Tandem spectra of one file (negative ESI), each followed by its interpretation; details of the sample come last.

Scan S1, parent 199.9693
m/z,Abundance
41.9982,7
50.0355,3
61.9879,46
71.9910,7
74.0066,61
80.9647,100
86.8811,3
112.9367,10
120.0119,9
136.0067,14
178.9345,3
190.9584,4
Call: The ion is C3H6NO5S2-. Class: Carboxylic acids and derivatives. RT = 7.7 min Energy setting: 35.
Peaks: 41.9982 = CNO-; 71.9910 = C2H2NS-; 74.0066 = C2H4NS-; 80.9647 = HO3S-; 112.9367 = HO3S2- loss of C3H5NO2; 120.0119 = C3H6NO2S- loss of SO3; 136.0067 = C3H6NO3S- loss of O2S

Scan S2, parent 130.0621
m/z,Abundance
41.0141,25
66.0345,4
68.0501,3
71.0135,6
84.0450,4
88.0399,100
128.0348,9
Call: The ion is C4H8N3O2-. RT = 8.0 min Energy setting: 35.
Peaks: 71.0135 = C3H3O2- loss of CH5N3; 88.0399 = C3H6NO2- loss of CH2N2

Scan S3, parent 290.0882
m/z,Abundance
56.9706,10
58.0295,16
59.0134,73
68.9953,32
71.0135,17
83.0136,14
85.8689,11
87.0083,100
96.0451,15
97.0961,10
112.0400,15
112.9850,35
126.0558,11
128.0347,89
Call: Ion C11H16NO8-, likely [M-H]- of C11H17NO8; structure open. RT = 8.4 min Energy setting: 35.
Peaks: 58.0295 = C2H4NO-; 59.0134 = C2H3O2-; 71.0135 = C3H3O2-; 83.0136 = C4H3O2-; 87.0083 = C3H3O3-; 96.0451 = C5H6NO-; 112.0400 = C5H6NO2-; 126.0558 = C6H8NO2-; 128.0347 = C5H6NO3-
Candidates for C11H17NO8 [M-H]-, with the chance of each: 5-N-Acetyl-2-deoxy-2,3-didehydro-neuraminic acid, CC(=O)NC1C(O)C=C(C(=O)O)OC1C(O)C(O)CO 21%; C=C(OC1C(O)C(CO)OC(O)C1NC(C)=O)C(=O)O 4%; CC(=O)NC1C2CC(O)(OC1C(O)C(O)CO)C(=O)O2 4%; not listed 71%

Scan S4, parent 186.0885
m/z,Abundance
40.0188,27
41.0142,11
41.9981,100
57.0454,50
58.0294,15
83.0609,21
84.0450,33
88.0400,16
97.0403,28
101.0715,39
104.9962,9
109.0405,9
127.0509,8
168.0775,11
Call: Ion C7H12N3O3-, likely [M-H]- of C7H13N3O3; structure open. RT = 8.0 min Energy setting: 35.
Peaks: 40.0188 = C2H2N-; 41.9981 = CNO-; 57.0454 = C2H5N2-; 58.0294 = C2H4NO-; 83.0609 = C4H7N2-; 84.0450 = C4H6NO-; 88.0400 = C3H6NO2- loss of C4H6N2O; 97.0403 = C4H5N2O- loss of C3H7NO2; 101.0715 = C4H9N2O- loss of C3H3NO2; 109.0405 = C5H5N2O- loss of C2H7NO2; 127.0509 = C5H7N2O2- loss of C2H5NO; 168.0775 = C7H10N3O2- loss of H2O
Candidates for C7H13N3O3 [M-H]-, with the chance of each: 5-amino-2-(1-aminoethylideneamino)-5-oxopentanoic acid, CC(N)=NC(CCC(N)=O)C(=O)O 8%; CC(=N)NC(=O)CCC(N)C(=O)O (in silico) 6%; CC(N)=NCC(=O)NC(C)C(=O)O (in silico) 3%; not listed 83%

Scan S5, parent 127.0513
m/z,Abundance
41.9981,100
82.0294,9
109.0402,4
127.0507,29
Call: The ion is C5H7N2O2-. RT = 8.5 min Energy setting: 35.
Peaks: 41.9981 = CNO- loss of C4H7NO; 82.0294 = C4H4NO- loss of CH3NO; 109.0402 = C5H5N2O- loss of H2O; 127.0507 = C5H7N2O2- precursor

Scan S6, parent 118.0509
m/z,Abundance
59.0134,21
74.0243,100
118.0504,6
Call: Ion C4H8NO3-, likely [M-H]- of C4H9NO3; structure open. Class: Carboxylic acids and derivatives. RT = 8.2 min Energy setting: 35.
Peaks: 59.0134 = C2H3O2- loss of C2H5NO; 74.0243 = C2H4NO2- loss of C2H4O; 118.0504 = C4H8NO3- precursor
Candidates for C4H9NO3 [M-H]-, with the chance of each: N-hydroxy-N-(1-hydroxyethyl)acetamide, CC(=O)N(O)C(C)O 45%; N,3-dihydroxybutanamide, CC(O)CC(=O)NO 5%; threonine, CC(O)C(N)C(=O)O 5%; N-hydroxy-N-(2-hydroxyethyl)acetamide, CC(=O)N(O)CCO 4%; not listed 41%

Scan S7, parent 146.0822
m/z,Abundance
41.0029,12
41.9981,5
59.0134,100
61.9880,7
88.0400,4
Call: Ion C6H12NO3-, likely [M-H]- of C6H13NO3; structure open. RT = 7.9 min Energy setting: 35.
Peaks: 41.0029 = C2HO-; 41.9981 = CNO-; 59.0134 = C2H3O2- loss of C4H9NO
Candidates for C6H13NO3 [M-H]-, with the chance of each: oxibetaine, C[N+](C)(CCO)CC(=O)[O-] 15%; 3-(3-hydroxypropylamino)propanoic acid, O=C(O)CCNCCCO 4%; not listed 81%

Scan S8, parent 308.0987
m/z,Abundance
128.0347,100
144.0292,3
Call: Ion C11H18NO9-, likely [M-H]- of C11H19NO9; structure open. RT = 7.5 min Energy setting: 35.
Peaks: 128.0347 = C5H6NO3-
Candidates for C11H19NO9 [M-H]-, with the chance of each: NC(CCC(=O)OC1OC(CO)C(O)C(O)C1O)C(=O)O 21%; NC(CCC(=O)OC(C=O)C(O)C(O)C(O)CO)C(=O)O 5%; NC(CCC(=O)O)C(=O)OCC(O)C(O)C(O)C(O)C=O 5%; not listed 69%

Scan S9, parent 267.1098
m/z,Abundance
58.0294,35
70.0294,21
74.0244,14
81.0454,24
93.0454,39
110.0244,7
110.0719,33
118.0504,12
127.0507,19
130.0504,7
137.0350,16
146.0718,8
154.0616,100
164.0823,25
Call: Putatively N-Acetyl-L-carnosine (C11H16N4O4, [M-H]-): c1ncc(CC(NC(=O)CCNC(C)=O)C(=O)O)[nH]1. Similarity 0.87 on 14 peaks. RT = 8.2 min Energy setting: 35.
Peaks: 58.0294 = C2H4NO-; 70.0294 = C3H4NO-; 81.0454 = C4H5N2-; 93.0454 = C5H5N2-; 110.0244 = C5H4NO2-; 110.0719 = C5H8N3-; 130.0504 = C5H8NO3-; 137.0350 = C6H5N2O2-; 146.0718 = C8H8N3-; 154.0616 = C6H8N3O2-; 164.0823 = C8H10N3O-

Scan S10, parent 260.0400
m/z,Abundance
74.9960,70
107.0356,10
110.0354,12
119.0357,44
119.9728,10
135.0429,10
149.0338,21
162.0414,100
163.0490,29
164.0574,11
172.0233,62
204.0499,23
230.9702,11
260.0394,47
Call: Ion C8H7N5NaO4-, likely [M+Na-2H]- of C8H9N5O4; structure open. This ion alone may not settle the call. RT = 8.4 min Energy setting: 35.
Peaks: 74.9960 = C2N2Na-; 107.0356 = C4H3N4-; 110.0354 = C4H4N3O-; 119.0357 = C5H3N4-; 149.0338 = C5H3N5O-•; 162.0414 = C6H4N5O- loss of C2H3NaO3; 163.0490 = C6H5N5O-•; 164.0574 = C6H6N5O- loss of C2HNaO3; 172.0233 = C5H3N5NaO- loss of C3H4O3; 204.0499 = C6H7N5NaO2- loss of C2O2; 260.0394 = C8H7N5NaO4- precursor

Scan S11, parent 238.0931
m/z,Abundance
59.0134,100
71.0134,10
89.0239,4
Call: The ion is C8H16NO7-. RT = 7.4 min Energy setting: 35.
Peaks: 59.0134 = C2H3O2-; 71.0134 = C3H3O2-

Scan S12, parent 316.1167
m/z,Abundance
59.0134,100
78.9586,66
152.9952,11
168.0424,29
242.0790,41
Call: The ion is C10H23NO8P-. RT = 8.5 min Energy setting: 35.
Peaks: 59.0134 = C2H3O2-; 78.9586 = O3P-; 152.9952 = C3H6O5P-; 168.0424 = C4H11NO4P-; 242.0790 = C7H17NO6P- loss of C3H6O2

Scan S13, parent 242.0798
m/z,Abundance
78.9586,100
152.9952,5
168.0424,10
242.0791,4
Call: The ion is C7H17NO6P-. RT = 8.5 min Energy setting: 35.
Peaks: 78.9586 = O3P-; 152.9952 = C3H6O5P- loss of C4H11NO; 168.0424 = C4H11NO4P- loss of C3H6O2; 242.0791 = C7H17NO6P- precursor

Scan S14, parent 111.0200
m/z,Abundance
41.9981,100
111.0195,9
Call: The ion is C4H3N2O2-. May be an in-source fragment. RT = 7.7 min Energy setting: 35.
Peaks: 41.9981 = CNO- loss of C3H3NO; 111.0195 = C4H3N2O2- precursor

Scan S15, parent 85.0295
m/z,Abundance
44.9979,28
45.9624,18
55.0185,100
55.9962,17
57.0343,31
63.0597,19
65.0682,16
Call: Ion C4H5O2-, likely [M-H]- of C4H6O2; structure open. RT = 7.4 min Energy setting: 35.
Peaks: 44.9979 = CHO2- loss of C3H4; 55.0185 = C3H3O- loss of CH2O; 57.0343 = C3H5O- loss of CO
Candidates for C4H6O2 [M-H]-, with the chance of each: Methacrylic acid, C=C(C)C(=O)O 11%; Crotonic acid, CC=CC(=O)O 11%; 2-hydroxybut-2-enal, CC=C(O)C=O 5%; not listed 73%

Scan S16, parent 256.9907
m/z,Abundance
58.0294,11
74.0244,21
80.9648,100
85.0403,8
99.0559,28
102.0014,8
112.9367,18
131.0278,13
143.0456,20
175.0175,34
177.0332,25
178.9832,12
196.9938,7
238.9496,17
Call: Ion C5H9N2O6S2-, likely [M-H]- of C5H10N2O6S2; structure open. RT = 8.3 min Energy setting: 35.
Peaks: 58.0294 = C2H4NO-; 74.0244 = C2H4NO2-; 80.9648 = HO3S-; 85.0403 = C3H5N2O-; 99.0559 = C4H7N2O-; 102.0014 = C3H4NOS-; 112.9367 = HO3S2-; 131.0278 = C4H7N2OS-; 143.0456 = C5H7N2O3-; 175.0175 = C5H7N2O3S- loss of H2O3S; 177.0332 = C5H9N2O3S- loss of SO3
Candidates for C5H10N2O6S2 [M-H]-, with the chance of each: 2-[[(2R)-2-amino-3-sulfosulfanylpropanoyl]amino]acetic acid, NC(CSS(=O)(=O)O)C(=O)NCC(=O)O (in silico) 16%; not listed 84%

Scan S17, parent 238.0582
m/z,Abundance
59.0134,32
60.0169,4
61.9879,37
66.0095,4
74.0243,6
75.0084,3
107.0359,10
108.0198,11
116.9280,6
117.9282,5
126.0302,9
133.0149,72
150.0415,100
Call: The ion is C8H8N5O4-. Class: Imidazopyrimidines. RT = 8.4 min Energy setting: 35.
Peaks: 59.0134 = C2H3O2-; 74.0243 = C2H4NO2-; 107.0359 = C4H3N4-; 108.0198 = C4H2N3O-; 126.0302 = C4H4N3O2-; 150.0415 = C5H4N5O- loss of C3H4O3

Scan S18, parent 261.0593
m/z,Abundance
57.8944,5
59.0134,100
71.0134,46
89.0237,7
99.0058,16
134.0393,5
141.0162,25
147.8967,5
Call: The ion is C8H14NaO8-. This ion alone may not settle the call. RT = 7.4 min Energy setting: 35.
Peaks: 59.0134 = C2H3O2-; 71.0134 = C3H3O2-; 89.0237 = C3H5O3-; 99.0058 = C2H4NaO3-; 141.0162 = C4H6NaO4-

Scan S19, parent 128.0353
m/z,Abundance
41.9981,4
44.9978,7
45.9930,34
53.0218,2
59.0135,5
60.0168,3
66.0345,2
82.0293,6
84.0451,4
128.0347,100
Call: The ion is C5H6NO3-. RT = 7.4 min Energy setting: 35.
Peaks: 41.9981 = CNO- loss of C4H6O2; 44.9978 = CHO2- loss of C4H5NO; 59.0135 = C2H3O2- loss of C3H3NO; 66.0345 = C4H4N- loss of CH2O3; 82.0293 = C4H4NO- loss of CH2O2; 84.0451 = C4H6NO- loss of CO2; 128.0347 = C5H6NO3- precursor

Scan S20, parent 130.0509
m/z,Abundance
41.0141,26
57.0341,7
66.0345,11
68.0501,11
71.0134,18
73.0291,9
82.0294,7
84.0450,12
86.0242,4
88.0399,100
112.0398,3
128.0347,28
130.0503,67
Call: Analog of Oxaceprol (CC(=O)N1CC(O)CC1C(=O)O); mass difference -42.0106, -C2H2O. That gives C5H9NO3 ([M-H]-). Reads as an acetyl group removed. The link is tentative. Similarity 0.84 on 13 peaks. RT = 8.0 min Energy setting: 35.
Peaks: 57.0341 = C3H5O- loss of C2H3NO2; 66.0345 = C4H4N- loss of CH2O2 + H2O; 68.0501 = C4H6N- loss of CH2O3; 71.0134 = C3H3O2- loss of C2H5NO; 73.0291 = C3H5O2- loss of C2H3NO; 82.0294 = C4H4NO- loss of CH4O2; 84.0450 = C4H6NO- loss of CH2O2; 86.0242 = C3H4NO2- loss of C2H4O; 88.0399 = C3H6NO2- loss of C2H2O; 112.0398 = C5H6NO2- loss of H2O; 130.0503 = C5H8NO3- precursor

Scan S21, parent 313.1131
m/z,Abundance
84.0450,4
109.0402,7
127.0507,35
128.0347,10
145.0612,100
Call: The ion is C10H18N4NaO6-. This ion alone may not settle the call. RT = 8.5 min Energy setting: 35.
Peaks: 109.0402 = C5H5N2O-; 127.0507 = C5H7N2O2-; 128.0347 = C5H6NO3-; 145.0612 = C5H9N2O3-

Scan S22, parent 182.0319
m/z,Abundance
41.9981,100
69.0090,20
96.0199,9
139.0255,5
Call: Ion C5H4N5O3-, likely [M-H]- of C5H5N5O3; structure open. RT = 8.0 min Energy setting: 35.
Peaks: 41.9981 = CNO-; 69.0090 = C2HN2O-; 96.0199 = C3H2N3O- loss of C2H2N2O2; 139.0255 = C4H3N4O2- loss of HNCO
Candidates for C5H5N5O3 [M-H]-, with the chance of each: Spiroiminodihydantoin, NC1=NC2(NC(=O)NC2=O)C(=O)N1 23%; 5-amino-3,7-dihydropurine-2,6,8-trione, NC12NC(=O)N=C1NC(=O)NC2=O 12%; 2-amino-4-hydroxy-1,9-dihydropurine-6,8-dione, NC1=NC2(O)NC(=O)N=C2C(=O)N1 5%; not listed 60%

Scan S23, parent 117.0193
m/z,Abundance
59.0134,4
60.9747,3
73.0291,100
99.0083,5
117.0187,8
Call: The ion is C4H5O4-. RT = 7.6 min Energy setting: 35.
Peaks: 59.0134 = C2H3O2- loss of C2H2O2; 73.0291 = C3H5O2- loss of CO2; 99.0083 = C4H3O3- loss of H2O; 117.0187 = C4H5O4- precursor

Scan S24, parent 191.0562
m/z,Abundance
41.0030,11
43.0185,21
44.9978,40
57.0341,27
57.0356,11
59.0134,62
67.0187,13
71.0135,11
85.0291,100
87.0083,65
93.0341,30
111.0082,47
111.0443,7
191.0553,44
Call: Tentative: Quinic acid (C7H12O6, [M-H]-), OC1C(O)CC(O)(C(=O)O)CC1O, or a close isomer. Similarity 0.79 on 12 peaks. RT = 8.3 min Energy setting: 35.
Peaks: 41.0030 = C2HO-; 43.0185 = C2H3O-; 44.9978 = CHO2-; 57.0341 = C3H5O-; 59.0134 = C2H3O2-; 67.0187 = C4H3O-; 71.0135 = C3H3O2-; 85.0291 = C4H5O2-; 87.0083 = C3H3O3-; 93.0341 = C6H5O- loss of CH6O5; 111.0443 = C6H7O2- loss of CH4O4; 191.0553 = C7H11O6- precursor

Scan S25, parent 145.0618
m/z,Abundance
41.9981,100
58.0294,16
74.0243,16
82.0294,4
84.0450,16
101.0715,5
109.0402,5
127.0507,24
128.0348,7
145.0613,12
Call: Glutamine, C5H10N2O3, [M-H]-, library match (level 2). SMILES N=C(O)CCC(N)C(=O)O Possibly an in-source product of S21. RT = 8.4 min Energy setting: 35.
Peaks: 41.9981 = CNO-; 58.0294 = C2H4NO- loss of C3H5NO2; 74.0243 = C2H4NO2- glycinate; 82.0294 = C4H4NO- loss of CH5NO2; 84.0450 = C4H6NO- loss of CH3NO2; 101.0715 = C4H9N2O- loss of CO2; 109.0402 = C5H5N2O- loss of 2 H2O; 127.0507 = C5H7N2O2- loss of H2O; 128.0348 = C5H6NO3- loss of NH3; 145.0613 = C5H9N2O3- precursor

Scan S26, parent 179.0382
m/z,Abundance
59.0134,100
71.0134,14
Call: Ion C6H11O4S-, likely [M-H]- of C6H12O4S; structure open. RT = 7.5 min Energy setting: 35.
Peaks: 59.0134 = C2H3O2-; 71.0134 = C3H3O2-

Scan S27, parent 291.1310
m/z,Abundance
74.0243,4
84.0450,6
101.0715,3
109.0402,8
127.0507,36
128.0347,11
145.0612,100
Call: The ion is C10H19N4O6-. Class: Carboxylic acids and derivatives. RT = 8.5 min Energy setting: 35.
Peaks: 84.0450 = C4H6NO-; 109.0402 = C5H5N2O-; 127.0507 = C5H7N2O2-; 128.0347 = C5H6NO3-; 145.0612 = C5H9N2O3-

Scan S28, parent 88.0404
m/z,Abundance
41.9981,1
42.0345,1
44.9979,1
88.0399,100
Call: The ion is C3H6NO2-. RT = 8.0 min Energy setting: 35.
Peaks: 41.9981 = CNO- loss of C2H6O; 42.0345 = C2H4N- loss of CH2O2; 44.9979 = CHO2- loss of C2H5N; 88.0399 = C3H6NO2- precursor

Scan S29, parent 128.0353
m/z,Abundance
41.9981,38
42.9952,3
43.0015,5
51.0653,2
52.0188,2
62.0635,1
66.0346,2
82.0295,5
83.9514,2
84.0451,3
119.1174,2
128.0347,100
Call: The ion is C5H6NO3-. Class: Carboxylic acids and derivatives. RT = 8.5 min Energy setting: 35.
Peaks: 41.9981 = CNO- loss of C4H6O2; 52.0188 = C3H2N- loss of C2H4O3; 66.0346 = C4H4N- loss of CH2O3; 82.0295 = C4H4NO- loss of CH2O2; 84.0451 = C4H6NO- loss of CO2; 128.0347 = C5H6NO3- precursor

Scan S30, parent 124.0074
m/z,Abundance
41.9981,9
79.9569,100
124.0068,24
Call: C2H7NO3S, seen as [M-H]-; assigned to Taurine, NCCS(=O)(=O)O. Class: Organic sulfonic acids and derivatives. RT = 7.4 min Energy setting: 35.
Peaks: 41.9981 = CNO- loss of CH6O2S; 124.0068 = C2H6NO3S- precursor
Candidates for C2H7NO3S [M-H]-, with the chance of each: Taurine, NCCS(=O)(=O)O 94%; not listed 6%

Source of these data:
Sample origin: Homo sapiens
MS platform: Thermo Orbitrap Fusion Lumos Tribrid
Method: HILIC negative
Time: day 28 after CAR T infusion
Material: bone marrow serum
Clinical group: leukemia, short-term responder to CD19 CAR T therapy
Treatment: CD19 CAR T cell therapy
This injection: outcome: Short term responders
Study: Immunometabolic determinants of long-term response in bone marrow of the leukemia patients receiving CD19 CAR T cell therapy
